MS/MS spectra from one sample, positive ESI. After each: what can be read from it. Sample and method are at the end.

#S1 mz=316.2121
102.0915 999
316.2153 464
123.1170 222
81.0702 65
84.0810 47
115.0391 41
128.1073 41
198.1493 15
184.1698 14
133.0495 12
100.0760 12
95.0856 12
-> C16H30NO5+; most likely C16H29NO5 as [M+H]+. No structure assigned. Class: Fatty Acyls. Confidence 0.91. RT = 200 s.
Candidates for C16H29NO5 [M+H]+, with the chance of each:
0.11 COC(=O)CCC(=O)OCCN1C(C)(C)CC(O)CC1(C)C
0.03 CC1(C)CC(OC(=O)CCCC(=O)O)CC(C)(C)N1CCO (in silico)
0.03 COC(=O)CCC(=O)OC1CC(C)(C)N(CCO)C(C)(C)C1 (in silico)
0.83 something else
Peak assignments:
81.0702: C6H9+
84.0810: C5H10N+
102.0915: C5H12NO+
115.0391: C5H7O3+
123.1170: C9H15+
128.1073: C7H14NO+
316.2153: C16H30NO5+ (precursor)

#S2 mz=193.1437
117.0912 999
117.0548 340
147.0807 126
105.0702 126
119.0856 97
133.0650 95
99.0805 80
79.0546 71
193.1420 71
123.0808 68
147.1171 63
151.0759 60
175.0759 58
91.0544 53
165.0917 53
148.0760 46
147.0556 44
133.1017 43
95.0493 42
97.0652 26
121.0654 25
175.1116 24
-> C9H21O4+; most likely C9H20O4 as [M+H]+. No structure assigned. Confidence 0.95. RT = 202 s.
Peak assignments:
79.0546: C6H7+
91.0544: C7H7+
95.0493: C6H7O+ loss of C3H14O3
99.0805: C6H11O+ loss of C3H10O3
105.0702: C8H9+ loss of CH12O4
117.0912: C6H13O2+ loss of C3H8O2
123.0808: C8H11O+ loss of CH10O3
193.1420: C9H21O4+ (precursor)

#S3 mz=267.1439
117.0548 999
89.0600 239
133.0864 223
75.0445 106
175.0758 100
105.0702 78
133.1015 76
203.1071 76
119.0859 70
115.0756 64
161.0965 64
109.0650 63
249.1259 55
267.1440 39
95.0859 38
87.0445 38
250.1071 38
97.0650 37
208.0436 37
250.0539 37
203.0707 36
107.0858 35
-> C11H23O7+; most likely C11H22O7 as [M+H]+. No structure assigned. Confidence 0.95. RT = 202 s.
Peak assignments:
75.0445: C3H7O2+
89.0600: C4H9O2+
105.0702: C8H9+
109.0650: C7H9O+
115.0756: C6H11O2+
117.0548: C5H9O3+
119.0859: C9H11+
133.0864: C6H13O3+
133.1015: C10H13+
267.1440: C11H23O7+ (precursor)

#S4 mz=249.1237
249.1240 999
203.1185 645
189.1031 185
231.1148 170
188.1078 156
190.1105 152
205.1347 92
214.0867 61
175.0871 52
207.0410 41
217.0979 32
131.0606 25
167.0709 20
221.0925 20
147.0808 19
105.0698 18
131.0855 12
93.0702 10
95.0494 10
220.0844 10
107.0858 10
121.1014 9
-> Ion formula C13H17N2O3+; adduct and structure open. Confidence 0.99. RT = 204 s.
Peak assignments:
175.0871: C10H11N2O+ loss of C3H6O2
188.1078: C12H14NO+ loss of CH3NO2
189.1031: C11H13N2O+ loss of C2H4O2
190.1105: C11H14N2O+•
203.1185: C12H15N2O+ loss of CH2O2
205.1347: C12H17N2O+ loss of CO2
214.0867: C13H12NO2+ loss of H2O + NH3
217.0979: C12H13N2O2+ loss of CH4O
249.1240: C13H17N2O3+ (precursor)

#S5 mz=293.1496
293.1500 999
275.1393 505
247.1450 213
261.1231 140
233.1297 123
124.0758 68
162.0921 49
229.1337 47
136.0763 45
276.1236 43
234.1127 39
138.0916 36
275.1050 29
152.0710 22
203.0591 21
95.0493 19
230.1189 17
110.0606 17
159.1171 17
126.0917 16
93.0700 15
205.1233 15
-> Ion formula C15H21N2O4+; adduct and structure open. Confidence 1.00. RT = 206 s.
Peak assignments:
124.0758: C7H10NO+
136.0763: C8H10NO+
138.0916: C8H12NO+
152.0710: C8H10NO2+
162.0921: C10H12NO+
229.1337: C14H17N2O+ loss of CH2O2 + H2O
233.1297: C13H17N2O2+ loss of C2H4O2
234.1127: C13H16NO3+ loss of C2H5NO
247.1450: C14H19N2O2+ loss of CH2O2
261.1231: C14H17N2O3+ loss of CH4O
275.1393: C15H19N2O3+ loss of H2O
276.1236: C15H18NO4+ loss of NH3
293.1500: C15H21N2O4+ (precursor)

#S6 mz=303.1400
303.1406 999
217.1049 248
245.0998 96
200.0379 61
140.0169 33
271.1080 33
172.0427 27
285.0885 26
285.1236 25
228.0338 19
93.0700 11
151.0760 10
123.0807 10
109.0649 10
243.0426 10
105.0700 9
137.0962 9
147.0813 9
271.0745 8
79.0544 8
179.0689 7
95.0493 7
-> No annotation. RT = 209 s

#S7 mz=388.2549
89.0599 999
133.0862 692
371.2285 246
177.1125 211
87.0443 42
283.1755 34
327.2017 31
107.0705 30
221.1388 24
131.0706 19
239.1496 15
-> Best structure, with high confidence: Octaethylene glycol, OCCOCCOCCOCCOCCOCCOCCOCCO (C16H34O9, [M+NH4]+). Confidence 0.91. RT = 211 s.
Candidates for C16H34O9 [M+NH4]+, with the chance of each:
0.91 Octaethylene glycol, OCCOCCOCCOCCOCCOCCOCCOCCO
0.09 something else
Peak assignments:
87.0443: C4H7O2+
89.0599: C4H9O2+ from *CCOCCO
133.0862: C6H13O3+ from *CCOCCOCCO
177.1125: C8H17O4+ from *CCOCCOCCOCCO
371.2285: C16H35O9+ loss of NH3

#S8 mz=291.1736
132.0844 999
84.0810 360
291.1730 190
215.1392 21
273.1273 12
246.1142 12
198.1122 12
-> C13H27N2O3S+; most likely C13H26N2O3S as [M+H]+. No structure assigned. Confidence 1.00. RT = 212 s.
Peak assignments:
84.0810: C5H10N+
132.0844: C6H14NS+
291.1730: C13H27N2O3S+ (precursor)

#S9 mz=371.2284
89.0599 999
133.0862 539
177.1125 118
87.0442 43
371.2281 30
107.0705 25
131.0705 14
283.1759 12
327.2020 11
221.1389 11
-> Best structure, with high confidence: Octaethylene glycol, OCCOCCOCCOCCOCCOCCOCCOCCO (C16H34O9, [M+H]+). Confidence 0.92. RT = 213 s.
Candidates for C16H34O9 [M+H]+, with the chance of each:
0.92 Octaethylene glycol, OCCOCCOCCOCCOCCOCCOCCOCCO
0.08 something else
Peak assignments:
87.0442: C4H7O2+
89.0599: C4H9O2+ from *CCOCCO
133.0862: C6H13O3+ from *CCOCCOCCO
177.1125: C8H17O4+ from *CCOCCOCCOCCO
371.2281: C16H35O9+ (precursor)

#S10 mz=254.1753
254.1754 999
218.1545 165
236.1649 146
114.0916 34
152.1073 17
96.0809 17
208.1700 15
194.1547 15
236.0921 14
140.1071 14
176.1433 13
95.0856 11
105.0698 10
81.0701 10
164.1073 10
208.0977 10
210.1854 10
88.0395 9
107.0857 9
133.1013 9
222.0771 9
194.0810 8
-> C14H24NO3+; most likely C14H23NO3 as [M+H]+. No structure assigned. Confidence 0.86. RT = 216 s.
Peak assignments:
81.0701: C6H9+
88.0395: C3H6NO2+
95.0856: C7H11+
96.0809: C6H10N+
105.0698: C8H9+
107.0857: C8H11+
114.0916: C6H12NO+
133.1013: C10H13+
140.1071: C8H14NO+
152.1073: C9H14NO+
164.1073: C10H14NO+ loss of C4H10O2
176.1433: C12H18N+ loss of C2H6O3
194.1547: C12H20NO+ loss of C2H4O2
208.1700: C13H22NO+ loss of CH2O2
210.1854: C13H24NO+ loss of CO2
218.1545: C14H20NO+ loss of 2 H2O
236.1649: C14H22NO2+ loss of H2O
254.1754: C14H24NO3+ (precursor)

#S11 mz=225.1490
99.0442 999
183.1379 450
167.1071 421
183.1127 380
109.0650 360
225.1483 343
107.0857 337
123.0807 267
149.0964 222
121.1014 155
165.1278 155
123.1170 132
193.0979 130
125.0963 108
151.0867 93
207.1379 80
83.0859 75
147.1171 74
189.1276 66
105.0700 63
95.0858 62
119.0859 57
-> Ion formula C13H21O3+; adduct and structure open. Confidence 1.00. RT = 219 s.
Peak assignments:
83.0859: C6H11+
95.0858: C7H11+
99.0442: C5H7O2+
105.0700: C8H9+
107.0857: C8H11+
109.0650: C7H9O+
119.0859: C9H11+
121.1014: C9H13+
123.0807: C8H11O+
123.1170: C9H15+
125.0963: C8H13O+
147.1171: C11H15+ loss of C2H6O3
149.0964: C10H13O+ loss of C3H8O2
165.1278: C11H17O+ loss of C2H4O2
167.1071: C10H15O2+ loss of C3H6O
183.1379: C11H19O2+ loss of C2H2O
189.1276: C13H17O+ loss of 2 H2O
207.1379: C13H19O2+ loss of H2O
225.1483: C13H21O3+ (precursor)

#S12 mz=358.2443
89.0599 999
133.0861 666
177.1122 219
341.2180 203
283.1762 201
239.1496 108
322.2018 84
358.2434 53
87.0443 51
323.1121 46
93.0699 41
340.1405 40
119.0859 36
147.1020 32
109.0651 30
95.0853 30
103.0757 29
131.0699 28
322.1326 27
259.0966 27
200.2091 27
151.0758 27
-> C15H36NO8+; most likely C15H32O8 as [M+NH4]+. No structure assigned. Confidence 0.96. RT = 224 s.
Candidates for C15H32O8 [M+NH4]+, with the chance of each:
0.30 COCCOCCOCCOCCOCCOCCOCCO
0.19 OCCCOCCOCCOCCOCCOCCOCCO
0.17 CC(O)COCCOCCOCCOCCOCCOCCO
0.03 CC(CO)OCCOCCOCCOCCOCCOCCO (in silico)
0.31 something else
Peak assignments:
87.0443: C4H7O2+
89.0599: C4H9O2+
93.0699: C7H9+
133.0861: C6H13O3+
177.1122: C8H17O4+
239.1496: C10H23O6+
283.1762: C12H27O7+ loss of C3H9NO
341.2180: C15H33O8+ loss of NH3
358.2434: C15H36NO8+ (precursor)

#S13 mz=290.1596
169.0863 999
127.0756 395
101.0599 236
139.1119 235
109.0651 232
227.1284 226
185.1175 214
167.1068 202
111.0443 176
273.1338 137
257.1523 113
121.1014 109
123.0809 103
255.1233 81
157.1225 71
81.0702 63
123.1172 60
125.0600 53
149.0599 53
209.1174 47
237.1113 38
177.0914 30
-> Ion formula C13H24NO6+; adduct and structure open. Confidence 0.99. RT = 225 s.
Peak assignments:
81.0702: C6H9+
101.0599: C5H9O2+
109.0651: C7H9O+
111.0443: C6H7O2+
121.1014: C9H13+
123.0809: C8H11O+
123.1172: C9H15+
125.0600: C7H9O2+
127.0756: C7H11O2+
139.1119: C9H15O+
149.0599: C9H9O2+
157.1225: C9H17O2+
167.1068: C10H15O2+
169.0863: C9H13O3+
185.1175: C10H17O3+
209.1174: C12H17O3+ loss of CH7NO3
227.1284: C12H19O4+ loss of CH5NO2
255.1233: C13H19O5+ loss of H2O + NH3
273.1338: C13H21O6+ loss of NH3

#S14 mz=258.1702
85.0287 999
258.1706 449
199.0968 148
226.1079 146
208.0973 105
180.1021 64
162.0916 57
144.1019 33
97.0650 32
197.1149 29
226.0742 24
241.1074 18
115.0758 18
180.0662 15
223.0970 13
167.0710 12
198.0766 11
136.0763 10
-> Level 3: CAR 6:1 | C13H23NO4 | [M+H]+. RT = 227 s.
Peak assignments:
85.0287: C4H5O2+
162.0916: C10H12NO+ loss of C3H12O3
180.1021: C10H14NO2+ loss of C3H10O2
199.0968: C10H15O4+ loss of C3H9N
258.1706: C13H24NO4+ (precursor)

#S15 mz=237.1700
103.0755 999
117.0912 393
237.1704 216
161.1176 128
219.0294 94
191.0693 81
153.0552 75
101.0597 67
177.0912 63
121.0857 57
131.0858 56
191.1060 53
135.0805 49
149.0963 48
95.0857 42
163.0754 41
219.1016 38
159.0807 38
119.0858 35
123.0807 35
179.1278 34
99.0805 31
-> C11H25O5+; most likely C11H24O5 as [M+H]+. No structure assigned. Confidence 0.96. RT = 230 s.
Peak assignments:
95.0857: C7H11+
101.0597: C5H9O2+
103.0755: C5H11O2+
117.0912: C6H13O2+
121.0857: C5H13O3+
135.0805: C9H11O+
149.0963: C10H13O+ loss of CH12O4
161.1176: C8H17O3+ loss of C3H8O2
237.1704: C11H25O5+ (precursor)

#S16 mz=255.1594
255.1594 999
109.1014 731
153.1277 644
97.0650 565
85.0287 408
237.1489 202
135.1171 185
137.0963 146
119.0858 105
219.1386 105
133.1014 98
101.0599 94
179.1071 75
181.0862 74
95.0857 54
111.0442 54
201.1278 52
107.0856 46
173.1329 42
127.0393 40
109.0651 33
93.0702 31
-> Ion formula C14H23O4+; adduct and structure open. Confidence 0.99. RT = 232 s.
Peak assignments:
85.0287: C4H5O2+
93.0702: C7H9+
95.0857: C7H11+
97.0650: C6H9O+
101.0599: C5H9O2+
107.0856: C8H11+
109.0651: C7H9O+
109.1014: C8H13+
111.0442: C6H7O2+
119.0858: C9H11+
127.0393: C6H7O3+
133.1014: C10H13+
135.1171: C10H15+
137.0963: C9H13O+
153.1277: C10H17O+
173.1329: C13H17+ loss of CH6O4
179.1071: C11H15O2+ loss of C3H8O2
181.0862: C10H13O3+ loss of C4H10O
201.1278: C14H17O+ loss of 3 H2O
219.1386: C14H19O2+ loss of 2 H2O
237.1489: C14H21O3+ loss of H2O
255.1594: C14H23O4+ (precursor)

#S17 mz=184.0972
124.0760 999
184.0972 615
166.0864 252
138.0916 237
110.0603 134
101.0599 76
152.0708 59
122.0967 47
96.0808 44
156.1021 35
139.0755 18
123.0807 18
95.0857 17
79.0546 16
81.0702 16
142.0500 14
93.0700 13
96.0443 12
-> C9H14NO3+; most likely C9H13NO3 as [M+H]+. No structure assigned. Confidence 0.91. RT = 235 s.
Candidates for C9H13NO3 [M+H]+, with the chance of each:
0.07 CC1(C)OC(=O)C2C(=O)NCCC21
0.04 O=C(O)CC12CCCN1C(=O)CC2 (in silico)
0.89 something else
Peak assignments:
96.0808: C6H10N+ loss of C3H4O3
101.0599: C5H9O2+ loss of C4H5NO
110.0603: C6H8NO+ loss of C3H6O2
122.0967: C8H12N+ loss of CH2O3
124.0760: C7H10NO+ loss of C2H4O2
138.0916: C8H12NO+ loss of CH2O2
152.0708: C8H10NO2+ loss of CH4O
166.0864: C9H12NO2+ loss of H2O
184.0972: C9H14NO3+ (precursor)

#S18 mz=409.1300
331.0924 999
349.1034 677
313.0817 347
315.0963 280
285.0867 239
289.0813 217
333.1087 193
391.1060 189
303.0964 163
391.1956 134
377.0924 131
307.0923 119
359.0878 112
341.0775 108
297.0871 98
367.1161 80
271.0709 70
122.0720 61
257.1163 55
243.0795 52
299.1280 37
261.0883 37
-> Unknown. RT = 237 s

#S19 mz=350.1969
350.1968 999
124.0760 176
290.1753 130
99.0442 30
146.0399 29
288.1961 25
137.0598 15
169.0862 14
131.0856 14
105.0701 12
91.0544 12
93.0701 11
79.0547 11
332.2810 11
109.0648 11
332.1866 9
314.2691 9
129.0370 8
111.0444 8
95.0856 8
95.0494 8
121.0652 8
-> Best ion formula, uncertain: C19H28NO5+. Confidence 0.86. RT = 239 s.
Peak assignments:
79.0547: C6H7+
91.0544: C7H7+
93.0701: C7H9+
95.0494: C6H7O+
95.0856: C7H11+
99.0442: C5H7O2+
105.0701: C8H9+
109.0648: C7H9O+
111.0444: C6H7O2+
121.0652: C8H9O+
124.0760: C7H10NO+
131.0856: C10H11+
137.0598: C8H9O2+
169.0862: C9H13O3+
288.1961: C18H26NO2+ loss of CH2O3
290.1753: C17H24NO3+ loss of C2H4O2
332.1866: C19H26NO4+ loss of H2O
350.1968: C19H28NO5+ (precursor)

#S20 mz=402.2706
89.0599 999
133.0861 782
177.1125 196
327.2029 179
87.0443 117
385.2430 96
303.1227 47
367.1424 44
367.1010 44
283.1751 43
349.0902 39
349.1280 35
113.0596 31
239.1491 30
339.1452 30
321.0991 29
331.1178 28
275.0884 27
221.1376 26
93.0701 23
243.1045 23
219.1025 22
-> C17H40NO9+; most likely C17H36O9 as [M+NH4]+. No structure assigned. Confidence 0.98. RT = 240 s.
Peak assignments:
87.0443: C4H7O2+
89.0599: C4H9O2+
133.0861: C6H13O3+
177.1125: C8H17O4+
283.1751: C12H27O7+
327.2029: C14H31O8+ loss of C3H9NO
385.2430: C17H37O9+ loss of NH3

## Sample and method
Species: Pseudo-nitzschia delicatissima
Mass spectrometer: Q-Exactive
Study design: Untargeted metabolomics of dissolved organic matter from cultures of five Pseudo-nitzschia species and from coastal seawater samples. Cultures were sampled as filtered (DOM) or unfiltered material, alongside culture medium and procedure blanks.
Material: culture dissolved organic matter
Extract: unfiltered
Project: Pseudonitzschia Metabolomes
